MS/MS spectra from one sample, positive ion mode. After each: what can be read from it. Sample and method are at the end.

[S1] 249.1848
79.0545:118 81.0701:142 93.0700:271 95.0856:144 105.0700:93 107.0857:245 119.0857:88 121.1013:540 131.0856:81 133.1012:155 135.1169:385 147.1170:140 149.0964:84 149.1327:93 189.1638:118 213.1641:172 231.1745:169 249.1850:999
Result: Composition C16H25O2+; not identified further. Confidence 1.00. It comes off at 550 s.
Peaks:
  m/z 79.0545 C6H7+
  m/z 81.0701 C6H9+
  m/z 93.0700 C7H9+
  m/z 95.0856 C7H11+
  m/z 105.0700 C8H9+
  m/z 107.0857 C8H11+
  m/z 119.0857 C9H11+
  m/z 121.1013 C9H13+
  m/z 131.0856 C10H11+
  m/z 133.1012 C10H13+
  m/z 135.1169 C10H15+
  m/z 147.1170 C11H15+
  m/z 149.0964 C10H13O+
  m/z 149.1327 C11H17+
  m/z 189.1638 C14H21+ loss of C2H4O2
  m/z 213.1641 C16H21+ loss of 2 H2O
  m/z 231.1745 C16H23O+ loss of H2O
  m/z 249.1850 C16H25O2+ (precursor)

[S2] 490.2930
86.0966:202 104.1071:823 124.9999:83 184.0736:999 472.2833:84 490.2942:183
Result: Level 3: LPC 16:3 | C24H44NO7P | [M+H]+. It comes off at 552 s.
Peaks:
  m/z 86.0966 C5H12N+
  m/z 104.1071 C5H14NO+
  m/z 124.9999 C2H6O4P+
  m/z 184.0736 C5H15NO4P+
  m/z 472.2833 C24H43NO6P+ loss of H2O
  m/z 490.2942 C24H45NO7P+ (precursor)

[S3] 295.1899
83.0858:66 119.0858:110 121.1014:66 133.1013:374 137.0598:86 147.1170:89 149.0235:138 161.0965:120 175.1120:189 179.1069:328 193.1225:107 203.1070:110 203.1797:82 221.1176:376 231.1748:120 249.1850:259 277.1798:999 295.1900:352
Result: C17H27O4+; most likely C17H26O4 as [M+H]+. No structure assigned. Confidence 0.94. It comes off at 553 s.
Ranked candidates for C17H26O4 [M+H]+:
  15% CC(C)(C)C1=CC(O)(CCC(=O)O)C=C(C(C)(C)C)C1=O
  85% something else
Peaks:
  m/z 83.0858 C6H11+
  m/z 119.0858 C9H11+
  m/z 121.1014 C9H13+
  m/z 133.1013 C10H13+
  m/z 137.0598 C8H9O2+
  m/z 147.1170 C11H15+
  m/z 149.0235 C8H5O3+
  m/z 161.0965 C11H13O+
  m/z 175.1120 C12H15O+
  m/z 179.1069 C11H15O2+
  m/z 193.1225 C12H17O2+
  m/z 203.1797 C15H23+ loss of C2H4O4
  m/z 221.1176 C13H17O3+ loss of C4H10O
  m/z 231.1748 C16H23O+ loss of CH2O2 + H2O
  m/z 249.1850 C16H25O2+ loss of CH2O2
  m/z 277.1798 C17H25O3+ loss of H2O
  m/z 295.1900 C17H27O4+ (precursor)

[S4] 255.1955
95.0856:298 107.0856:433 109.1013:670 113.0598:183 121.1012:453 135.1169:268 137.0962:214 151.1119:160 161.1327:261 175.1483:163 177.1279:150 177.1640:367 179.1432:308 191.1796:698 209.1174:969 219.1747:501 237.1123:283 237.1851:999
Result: Composition C15H27O3+; not identified further. Confidence 1.00. It comes off at 554 s.
Peaks:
  m/z 95.0856 C7H11+
  m/z 107.0856 C8H11+
  m/z 109.1013 C8H13+
  m/z 113.0598 C6H9O2+
  m/z 121.1012 C9H13+
  m/z 135.1169 C10H15+
  m/z 137.0962 C9H13O+
  m/z 151.1119 C10H15O+
  m/z 161.1327 C12H17+ loss of C3H10O3
  m/z 175.1483 C13H19+ loss of C2H8O3
  m/z 177.1279 C12H17O+ loss of C3H10O2
  m/z 177.1640 C13H21+ loss of C2H6O3
  m/z 179.1432 C12H19O+ loss of C3H8O2
  m/z 191.1796 C14H23+ loss of CH2O2 + H2O
  m/z 219.1747 C15H23O+ loss of 2 H2O
  m/z 237.1851 C15H25O2+ loss of H2O

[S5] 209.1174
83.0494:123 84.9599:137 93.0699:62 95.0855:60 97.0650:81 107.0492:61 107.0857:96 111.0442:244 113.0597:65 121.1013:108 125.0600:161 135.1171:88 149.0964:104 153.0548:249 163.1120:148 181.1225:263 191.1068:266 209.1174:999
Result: Composition C12H17O3+; not identified further. Confidence 1.00. It comes off at 555 s.
Peaks:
  m/z 83.0494 C5H7O+
  m/z 93.0699 C7H9+
  m/z 95.0855 C7H11+
  m/z 97.0650 C6H9O+
  m/z 107.0492 C7H7O+
  m/z 107.0857 C8H11+
  m/z 111.0442 C6H7O2+ loss of C6H10O
  m/z 113.0597 C6H9O2+ loss of C6H8O
  m/z 121.1013 C9H13+ loss of C3H4O3
  m/z 125.0600 C7H9O2+ loss of C5H8O
  m/z 135.1171 C10H15+ loss of C2H2O3
  m/z 149.0964 C10H13O+ loss of C2H4O2
  m/z 153.0548 C8H9O3+ loss of C4H8
  m/z 163.1120 C11H15O+ loss of CH2O2
  m/z 181.1225 C11H17O2+ loss of CO
  m/z 191.1068 C12H15O2+ loss of H2O
  m/z 209.1174 C12H17O3+ (precursor)

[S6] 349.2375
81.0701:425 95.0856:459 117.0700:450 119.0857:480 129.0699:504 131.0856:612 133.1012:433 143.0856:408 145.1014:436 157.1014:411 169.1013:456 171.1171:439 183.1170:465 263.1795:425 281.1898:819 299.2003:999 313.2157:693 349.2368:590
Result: Composition C21H33O4+; not identified further. Confidence 1.00. It comes off at 557 s.
Peaks:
  m/z 81.0701 C6H9+
  m/z 95.0856 C7H11+
  m/z 117.0700 C9H9+
  m/z 119.0857 C9H11+
  m/z 129.0699 C10H9+
  m/z 131.0856 C10H11+
  m/z 133.1012 C10H13+
  m/z 143.0856 C11H11+
  m/z 145.1014 C11H13+
  m/z 157.1014 C12H13+
  m/z 169.1013 C13H13+
  m/z 171.1171 C13H15+
  m/z 183.1170 C14H15+
  m/z 263.1795 C20H23+ loss of CH10O4
  m/z 281.1898 C20H25O+ loss of CH8O3
  m/z 299.2003 C20H27O2+ loss of CH6O2
  m/z 313.2157 C21H29O2+ loss of 2 H2O
  m/z 349.2368 C21H33O4+ (precursor)

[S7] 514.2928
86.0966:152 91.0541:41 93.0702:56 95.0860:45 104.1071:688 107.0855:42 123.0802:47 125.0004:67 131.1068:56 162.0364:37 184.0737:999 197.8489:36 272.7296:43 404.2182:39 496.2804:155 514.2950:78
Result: [M+H]+ of LPC 18:5, C26H44NO7P (rule-based lipid annotation). It comes off at 557 s.
Peaks:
  m/z 86.0966 C5H12N+
  m/z 91.0541 C7H7+
  m/z 93.0702 C7H9+
  m/z 95.0860 C7H11+
  m/z 104.1071 C5H14NO+
  m/z 107.0855 C8H11+
  m/z 123.0802 C8H11O+
  m/z 125.0004 C2H6O4P+
  m/z 131.1068 C7H15O2+
  m/z 184.0737 C5H15NO4P+
  m/z 514.2950 C26H45NO7P+ (precursor)

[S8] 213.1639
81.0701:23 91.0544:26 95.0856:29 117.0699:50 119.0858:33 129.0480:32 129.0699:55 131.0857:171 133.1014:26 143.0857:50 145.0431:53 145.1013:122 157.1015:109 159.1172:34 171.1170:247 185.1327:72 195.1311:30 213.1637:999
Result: Composition C16H21+; not identified further. Confidence 1.00. It comes off at 559 s.
Peaks:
  m/z 81.0701 C6H9+
  m/z 91.0544 C7H7+
  m/z 95.0856 C7H11+
  m/z 117.0699 C9H9+ loss of C7H12
  m/z 119.0858 C9H11+ loss of C7H10
  m/z 129.0699 C10H9+ loss of C6H12
  m/z 131.0857 C10H11+ loss of C6H10
  m/z 133.1014 C10H13+ loss of C6H8
  m/z 143.0857 C11H11+ loss of C5H10
  m/z 145.1013 C11H13+ loss of C5H8
  m/z 157.1015 C12H13+ loss of C4H8
  m/z 159.1172 C12H15+ loss of C4H6
  m/z 171.1170 C13H15+ loss of C3H6
  m/z 185.1327 C14H17+ loss of C2H4
  m/z 213.1637 C16H21+ (precursor)

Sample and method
Source: Pseudo-nitzschia multiseries
MS platform: Q-Exactive
Study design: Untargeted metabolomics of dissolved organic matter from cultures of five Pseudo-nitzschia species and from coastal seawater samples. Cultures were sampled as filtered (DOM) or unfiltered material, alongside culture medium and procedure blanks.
Extract: filtered (DOM)
Material: culture dissolved organic matter
Study: Pseudonitzschia Metabolomes
Tags: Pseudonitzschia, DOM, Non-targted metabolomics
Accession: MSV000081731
